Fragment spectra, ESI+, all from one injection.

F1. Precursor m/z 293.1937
**Abundant [above 50% of base peak]** 111.1170 [C8H15+],139.0214 [C7H7OS+],195.0841 [C11H15OS+],293.1939 [precursor]
**Less abundant [10-50%]** 181.0684 [C10H13OS+],223.1155 [C13H19OS+]
**Low abundance [below 10%]** 83.0858,143.0890,147.0806,167.0528 [C9H11OS+]
The ion is C18H29OS+. (p = 0.99). RT = 6.9 min

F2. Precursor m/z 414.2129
**Abundant [above 50% of base peak]** 301.1440 [C18H21O4+],319.1548 [C18H23O5+],333.1703 [C19H25O5+],347.1494 [C19H23O6+],361.1652 [C20H25O6+],365.1614,379.1758 [C20H27O7+],397.1917
**Less abundant [10-50%]** 259.1339,273.1490 [C17H21O3+],287.1282 [C17H19O4+],315.1596 [C19H23O4+],319.1179 [C17H19O6+],337.1314,351.1432,351.1811 [C19H27O6+],365.1254,379.1366
C20H32NO8+; most likely C20H28O8 as [M+NH4]+. No structure assigned. (p = 0.97). RT = 6.9 min

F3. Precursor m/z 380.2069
**Abundant [above 50% of base peak]** 107.0259,317.1750 [C19H25O4+],345.1700 [C20H25O5+],363.1811 [C20H27O6+]
**Less abundant [10-50%]** 119.0856 [C9H11+],151.0522,195.0786,257.1540 [C17H21O2+],271.1696 [C18H23O2+],281.1544 [C19H21O2+],285.1483 [C18H21O3+],299.1643 [C19H23O3+],303.1595 [C18H23O4+],317.1385 [C18H21O5+],327.1594 [C20H23O4+],345.1325,363.1422,380.2083 [precursor]
C20H30NO6+; most likely C20H26O6 as [M+NH4]+. No structure assigned. (p = 0.95). RT = 6.9 min

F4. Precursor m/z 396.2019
**Abundant [above 50% of base peak]** 333.1702 [C19H25O5+],361.1650 [C20H25O6+],379.1758 [C20H27O7+]
**Less abundant [10-50%]** 255.1385 [C17H19O2+],273.1489 [C17H21O3+],283.1335 [C18H19O3+],287.1645 [C18H23O3+],297.1490 [C19H21O3+],301.1442 [C18H21O4+],315.1592 [C19H23O4+],319.1543 [C18H23O5+],329.1389 [C19H21O5+],333.1330 [C18H21O6+],343.1541 [C20H23O5+],343.1912,347.1493 [C19H23O6+],361.2024,379.1368
C20H30NO7+; most likely C20H26O7 as [M+NH4]+. No structure assigned. (p = 0.97). RT = 7.0 min

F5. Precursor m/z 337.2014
**Abundant [above 50% of base peak]** 235.1333 [C14H19O3+],337.2018 [precursor]
**Less abundant [10-50%]** 97.0286 [C5H5O2+],151.0756 [C9H11O2+],189.1277 [C13H17O+],207.1383 [C13H19O2+]
**Low abundance [below 10%]** 123.0806,129.0548 [C6H9O3+],161.0964,175.1119 [C12H15O+],179.0706,191.1433 [C13H19O+],217.1227 [C14H17O2+],249.1125,287.1648,305.1751 [C18H25O4+],319.1908,319.2277
C19H29O5+; most likely C19H28O5 as [M+H]+. No structure assigned. (p = 0.83). RT = 7.0 min

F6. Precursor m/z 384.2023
**Abundant [above 50% of base peak]** 289.1442 [C17H21O4+],303.1593 [C18H23O4+],321.1698 [C18H25O5+],331.1537 [C19H23O5+],335.1493 [C18H23O6+],349.1650 [C19H25O6+],367.1754 [C19H27O7+]
**Less abundant [10-50%]** 229.1230,231.1378 [C15H19O2+],243.1385 [C16H19O2+],271.1334 [C17H19O3+],285.1492 [C18H21O3+],307.1541 [C17H23O5+],317.1390 [C18H21O5+],331.1911,349.1273,349.2015,367.1380
C19H30NO7+; most likely C19H26O7 as [M+NH4]+. No structure assigned. (p = 0.96). RT = 7.0 min

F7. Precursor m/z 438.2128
**Abundant [above 50% of base peak]** 207.1018 [C12H15O3+]
**Less abundant [10-50%]** 95.0491 [C6H7O+],107.0495 [C7H7O+],165.0914 [C10H13O2+],297.1487 [C19H21O3+],315.1599 [C19H23O4+],329.1751 [C20H25O4+],343.1541 [C20H23O5+],357.1696 [C21H25O5+],361.1659 [C20H25O6+],371.1468,375.1809 [C21H27O6+],385.1599,385.2072,389.1628,403.1735,403.2143,421.1862 [C22H29O8+]
C22H32NO8+; most likely C22H28O8 as [M+NH4]+. No structure assigned. (p = 0.98). RT = 7.0 min

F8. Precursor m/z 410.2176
**Abundant [above 50% of base peak]** 375.1808 [C21H27O6+],393.1920 [C21H29O7+]
**Less abundant [10-50%]** 269.1534 [C18H21O2+],283.1691 [C19H23O2+],287.1643 [C18H23O3+],297.1488 [C19H21O3+],301.1440 [C18H21O4+],315.1227 [C18H19O5+],315.1595 [C19H23O4+],329.1749 [C20H25O4+],333.1703 [C19H25O5+],343.1545 [C20H23O5+],347.1483,347.1861 [C20H27O5+],357.1700 [C21H25O5+],361.1651 [C20H25O6+],375.1427,393.1526
C21H32NO7+; most likely C21H28O7 as [M+NH4]+. No structure assigned. (p = 0.96). RT = 7.0 min

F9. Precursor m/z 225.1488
**Abundant [above 50% of base peak]** 109.1014 [C8H13+],165.0913 [C10H13O2+]
**Less abundant [10-50%]** 107.0857 [C8H11+],121.1013 [C9H13+],147.1170 [C11H15+],149.0963 [C10H13O+],165.1277 [C11H17O+],189.1276 [C13H17O+],207.1383 [C13H19O2+],225.1488 [precursor]
**Low abundance [below 10%]** 85.0650 [C5H9O+],95.0857 [C7H11+],99.0442 [C5H7O2+],113.0598 [C6H9O2+],119.0857 [C9H11+],131.0858 [C10H11+],137.0963 [C9H13O+],161.1327 [C12H17+]
C13H21O3+; most likely C13H20O3 as [M+H]+. No structure assigned. (p = 0.90). RT = 7.0 min

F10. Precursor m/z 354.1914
**Abundant [above 50% of base peak]** 319.1544 [C18H23O5+],337.1650 [C18H25O6+]
**Less abundant [10-50%]** 173.1324 [C13H17+],177.0914 [C11H13O2+],217.1227 [C14H17O2+],231.1382 [C15H19O2+],245.1542 [C16H21O2+],259.1331 [C16H19O3+],273.1489 [C17H21O3+],277.1438 [C16H21O4+],291.1231 [C16H19O5+],291.1595 [C17H23O4+],301.1439 [C18H21O4+],301.1802,305.1388 [C17H21O5+],319.1176,319.1906,337.1277
C18H28NO6+; most likely C18H24O6 as [M+NH4]+. No structure assigned. (p = 0.98). RT = 7.0 min

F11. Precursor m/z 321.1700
**Abundant [above 50% of base peak]** 321.1700 [precursor]
**Less abundant [10-50%]** 107.0856 [C8H11+],109.0651 [C7H9O+],109.1011 [C8H13+],151.0755 [C9H11O2+],159.1173 [C12H15+],167.0710 [C9H11O3+],173.0964 [C12H13O+],201.0917 [C13H13O2+],215.1075 [C14H15O2+],215.1433 [C15H19O+],235.1332 [C14H19O3+],243.1385 [C16H19O2+],257.1537 [C17H21O2+],261.1490 [C16H21O3+],275.1644 [C17H23O3+],285.1487 [C18H21O3+],303.1595 [C18H23O4+]
The ion is C18H25O5+. (p = 1.00). RT = 7.0 min

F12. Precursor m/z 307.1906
**Abundant [above 50% of base peak]** 151.0757 [C9H11O2+]
**Less abundant [10-50%]** 123.0806 [C8H11O+],189.1277 [C13H17O+],207.1383 [C13H19O2+],307.1902 [precursor]
**Low abundance [below 10%]** 99.0442,109.0650 [C7H9O+],109.1014,127.0757,145.1015,163.0757,213.1280 [C15H17O+],231.1386,233.1174,249.1489 [C15H21O3+],251.1282,271.1694,289.1797 [C18H25O3+]
The ion is C18H27O4+. (p = 1.00). RT = 7.0 min

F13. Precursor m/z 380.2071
**Abundant [above 50% of base peak]** 345.1700 [C20H25O5+],363.1808 [C20H27O6+]
**Less abundant [10-50%]** 213.1280 [C15H17O+],231.0851,257.1542 [C17H21O2+],271.1694 [C18H23O2+],281.1545 [C19H21O2+],285.1491 [C18H21O3+],299.1646 [C19H23O3+],303.1239 [C17H19O5+],303.1593 [C18H23O4+],317.1387 [C18H21O5+],317.1751 [C19H25O4+],327.1596 [C20H23O4+],331.1546 [C19H23O5+],345.1328,363.1431,380.2112 [precursor]
C20H30NO6+; most likely C20H26O6 as [M+NH4]+. No structure assigned. (p = 0.95). RT = 7.0 min

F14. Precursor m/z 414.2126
**Abundant [above 50% of base peak]** 319.1546 [C18H23O5+],347.1495 [C19H23O6+],361.1648 [C20H25O6+],365.1605 [C19H25O7+],379.1766 [C20H27O7+]
**Less abundant [10-50%]** 109.0649 [C7H9O+],245.1173,255.1386 [C17H19O2+],273.1487 [C17H21O3+],301.1442 [C18H21O4+],305.1389 [C17H21O5+],329.1387 [C19H21O5+],333.1700 [C19H25O5+],337.1649 [C18H25O6+],351.1431,351.1820,365.1223,397.1910
C20H32NO8+; most likely C20H28O8 as [M+NH4]+. No structure assigned. (p = 0.94). RT = 7.0 min

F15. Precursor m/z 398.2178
**Abundant [above 50% of base peak]** 303.1594 [C18H23O4+],317.1751 [C19H25O4+],335.1863 [C19H27O5+],345.1699 [C20H25O5+],349.1284,363.1434,363.1809 [C20H27O6+],381.1541,381.1921 [C20H29O7+]
**Less abundant [10-50%]** 243.1382,257.1537 [C17H21O2+],285.1490 [C18H21O3+],299.1646 [C19H23O3+],303.1234 [C17H19O5+],331.1181,331.1545 [C19H23O5+],335.1490 [C18H23O6+],349.1659 [C19H25O6+]
C20H32NO7+; most likely C20H28O7 as [M+NH4]+. No structure assigned. (p = 0.98). RT = 7.1 min

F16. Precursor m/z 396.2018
**Abundant [above 50% of base peak]** 333.1705 [C19H25O5+],361.1653 [C20H25O6+],379.1761 [C20H27O7+]
**Less abundant [10-50%]** 101.0598 [C5H9O2+],241.1233,255.1384 [C17H19O2+],273.1488 [C17H21O3+],283.1330 [C18H19O3+],287.1647 [C18H23O3+],301.1439 [C18H21O4+],315.1590 [C19H23O4+],319.1545 [C18H23O5+],329.1388 [C19H21O5+],343.1541 [C20H23O5+],343.1915,347.1497 [C19H23O6+],361.1264,361.2025
C20H30NO7+; most likely C20H26O7 as [M+NH4]+. No structure assigned. (p = 0.96). RT = 7.1 min

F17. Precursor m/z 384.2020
**Abundant [above 50% of base peak]** 289.1438 [C17H21O4+],303.1594 [C18H23O4+],307.1543 [C17H23O5+],321.1701 [C18H25O5+],335.1496 [C18H23O6+],349.1650 [C19H25O6+],367.1760 [C19H27O7+]
**Less abundant [10-50%]** 93.0701 [C7H9+],159.1172 [C12H15+],243.1389 [C16H19O2+],247.1332 [C15H19O3+],271.1329 [C17H19O3+],275.1279 [C16H19O4+],317.1389 [C18H21O5+],331.1541 [C19H23O5+],349.1273,349.2017,367.1371
C19H30NO7+; most likely C19H26O7 as [M+NH4]+. No structure assigned. (p = 0.97). RT = 7.1 min

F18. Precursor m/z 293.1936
**Abundant [above 50% of base peak]** 111.1170 [C8H15+],293.1938 [precursor]
**Less abundant [10-50%]** 139.0214 [C7H7OS+],181.0684 [C10H13OS+],195.0841 [C11H15OS+]
**Low abundance [below 10%]** 83.0858,143.0889,147.0807,167.0528 [C9H11OS+],223.1155 [C13H19OS+]
The ion is C18H29OS+. (p = 0.99). RT = 7.1 min

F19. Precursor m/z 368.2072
**Abundant [above 50% of base peak]** 101.0599 [C5H9O2+],333.1700 [C19H25O5+],351.1808 [C19H27O6+]
**Less abundant [10-50%]** 231.1383 [C15H19O2+],259.1332 [C16H19O3+],259.1701 [C17H23O2+],273.1163,273.1484 [C17H21O3+],287.1646 [C18H23O3+],291.1232 [C16H19O5+],291.1594 [C17H23O4+],305.1388 [C17H21O5+],305.1753 [C18H25O4+],315.1592 [C19H23O4+],319.1174,319.1546 [C18H23O5+],333.1325,351.1432
C19H30NO6+; most likely C19H26O6 as [M+NH4]+. No structure assigned. (p = 0.96). RT = 7.1 min

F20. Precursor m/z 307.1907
**Abundant [above 50% of base peak]** 307.1908 [precursor]
**Less abundant [10-50%]** 99.0442 [C5H7O2+],109.0648 [C7H9O+],111.0809 [C7H11O+],145.1015 [C11H13+],151.0754 [C9H11O2+],161.0965 [C11H13O+],173.0961 [C12H13O+],187.1121 [C13H15O+],205.1225 [C13H17O2+],229.1226 [C15H17O2+],233.1176 [C14H17O3+],247.1338 [C15H19O3+],251.1275 [C14H19O4+],271.1696 [C18H23O2+],289.1437,289.1803 [C18H25O3+],290.1834
The ion is C18H27O4+. (p = 1.00). RT = 7.1 min

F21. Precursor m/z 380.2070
**Abundant [above 50% of base peak]** 317.1753 [C19H25O4+],345.1703 [C20H25O5+],363.1809 [C20H27O6+]
**Less abundant [10-50%]** 159.1171 [C12H15+],171.1174 [C13H15+],217.0860 [C13H13O3+],257.1542 [C17H21O2+],271.1692 [C18H23O2+],285.1489 [C18H21O3+],299.1651 [C19H23O3+],303.1240 [C17H19O5+],303.1595 [C18H23O4+],317.1387 [C18H21O5+],327.1593 [C20H23O4+],331.1544 [C19H23O5+],345.1331,363.1427,380.2100 [precursor]
C20H30NO6+; most likely C20H26O6 as [M+NH4]+. No structure assigned. (p = 0.97). RT = 7.1 min

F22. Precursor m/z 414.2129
**Abundant [above 50% of base peak]** 273.1491 [C17H21O3+],301.1440 [C18H21O4+],319.1544 [C18H23O5+],333.1702 [C19H25O5+],347.1492 [C19H23O6+],365.1604 [C19H25O7+],379.1765 [C20H27O7+]
**Less abundant [10-50%]** 241.1236,245.1171,259.1336,287.1275 [C17H19O4+],305.1383 [C17H21O5+],315.1605 [C19H23O4+],337.1648 [C18H25O6+],351.1425,351.1808 [C19H27O6+],361.1655 [C20H25O6+],397.1906
C20H32NO8+; most likely C20H28O8 as [M+NH4]+. No structure assigned. (p = 0.94). RT = 7.1 min

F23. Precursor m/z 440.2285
**Abundant [above 50% of base peak]** 115.0756 [C6H11O2+]
**Less abundant [10-50%]** 97.0650 [C6H9O+],117.0912 [C6H13O2+],175.1333 [C9H19O3+],405.1943
**Low abundance [below 10%]** 173.1176 [C9H17O3+],231.1595 [C12H23O4+],327.1598 [C20H23O4+],345.1707 [C20H25O5+],359.1856 [C21H27O5+],373.1664,377.1542,377.1998,387.1803 [C22H27O6+],391.1300,391.1833,405.1514,423.1546
C22H34NO8+; most likely C22H30O8 as [M+NH4]+. No structure assigned. (p = 0.95). RT = 7.2 min

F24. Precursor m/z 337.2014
**Abundant [above 50% of base peak]** 235.1333 [C14H19O3+],337.2016 [precursor]
**Less abundant [10-50%]** 97.0286 [C5H5O2+],131.0858 [C10H11+],151.0757 [C9H11O2+],189.1277 [C13H17O+],207.1383 [C13H19O2+]
**Low abundance [below 10%]** 123.0807,129.0549 [C6H9O3+],145.1014,161.0964,175.1121 [C12H15O+],179.0708,191.1070,191.1434 [C13H19O+],217.1228 [C14H17O2+],305.1751 [C18H25O4+],319.1909
C19H29O5+; most likely C19H28O5 as [M+H]+. No structure assigned. (p = 0.83). RT = 7.2 min

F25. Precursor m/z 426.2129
**Abundant [above 50% of base peak]** 331.1546 [C19H23O5+],377.1611 [C20H25O7+],391.1750 [C21H27O7+]
**Less abundant [10-50%]** 107.0857 [C8H11+],243.1387 [C16H19O2+],271.1330,285.1489 [C18H21O3+],313.1442 [C19H21O4+],317.1383 [C18H21O5+],317.1760 [C19H25O4+],327.1606 [C20H23O4+],345.1699 [C20H25O5+],349.1656 [C19H25O6+],359.1488 [C20H23O6+],363.1809 [C20H27O6+],373.1628,391.2150,409.1894
C21H32NO8+; most likely C21H28O8 as [M+NH4]+. No structure assigned. (p = 0.93). RT = 7.2 min

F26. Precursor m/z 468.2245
**Abundant [above 50% of base peak]** 203.0706 [C12H11O3+],383.1495 [C22H23O6+],401.1599 [C22H25O7+],419.1712 [C22H27O8+],433.1829
**Less abundant [10-50%]** 107.0259,111.0444 [C6H7O2+],147.0807 [C10H11O+],159.0808 [C11H11O+],163.0757 [C10H11O2+],177.0911 [C11H13O2+],195.1016 [C11H15O3+],207.0657 [C11H11O4+],273.1121 [C16H17O4+],337.1441 [C21H21O4+],355.1547 [C21H23O5+],365.1382 [C22H21O5+],415.1700
C23H34NO9+; most likely C23H30O9 as [M+NH4]+. No structure assigned. (p = 0.97). RT = 7.2 min

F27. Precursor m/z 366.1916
**Abundant [above 50% of base peak]** 303.1599 [C18H23O4+],331.1540 [C19H23O5+],349.1650 [C19H25O6+]
**Less abundant [10-50%]** 157.1016 [C12H13+],229.1229 [C15H17O2+],243.1385 [C16H19O2+],257.1538 [C17H21O2+],271.1333 [C17H19O3+],285.1490 [C18H21O3+],289.1436 [C17H21O4+],299.1274 [C18H19O4+],313.1438 [C19H21O4+],313.1805,317.1386 [C18H21O5+],331.1909,343.1131,349.2021,366.1968
C19H28NO6+; most likely C19H24O6 as [M+NH4]+. No structure assigned. (p = 0.97). RT = 7.2 min

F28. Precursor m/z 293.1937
**Abundant [above 50% of base peak]** 293.1942 [precursor]
**Less abundant [10-50%]** 111.1170 [C8H15+],139.0214 [C7H7OS+],181.0684 [C10H13OS+],195.0841 [C11H15OS+]
**Low abundance [below 10%]** 147.0807,167.0531 [C9H11OS+],173.0959,187.1117,215.1070,223.1154 [C13H19OS+],233.1174
The ion is C18H29OS+. (p = 0.99). RT = 7.2 min

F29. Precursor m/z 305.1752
**Abundant [above 50% of base peak]** 109.0650 [C7H9O+],151.0756 [C9H11O2+],263.1646 [C16H23O3+]
**Less abundant [10-50%]** 153.0913 [C9H13O2+],305.1741 [precursor]
**Low abundance [below 10%]** 95.0494 [C6H7O+],111.0806 [C7H11O+],119.0856,145.1013,147.0806 [C10H11O+],161.0966,187.1121,189.0911,203.1437,207.1018 [C12H15O3+],227.1433 [C16H19O+],245.1540 [C16H21O2+],287.1641 [C18H23O3+]
The ion is C18H25O4+. (p = 1.00). RT = 7.2 min

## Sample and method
Source given for the study: Ocean Environmental Samples
Mass spectrometer: Q Exactive
Study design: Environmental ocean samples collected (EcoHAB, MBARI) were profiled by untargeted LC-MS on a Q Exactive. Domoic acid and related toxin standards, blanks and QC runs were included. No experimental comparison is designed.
Method: Q Exactive
Title: 220420 EcoHABMBARI0421 EnvMetabOrbi
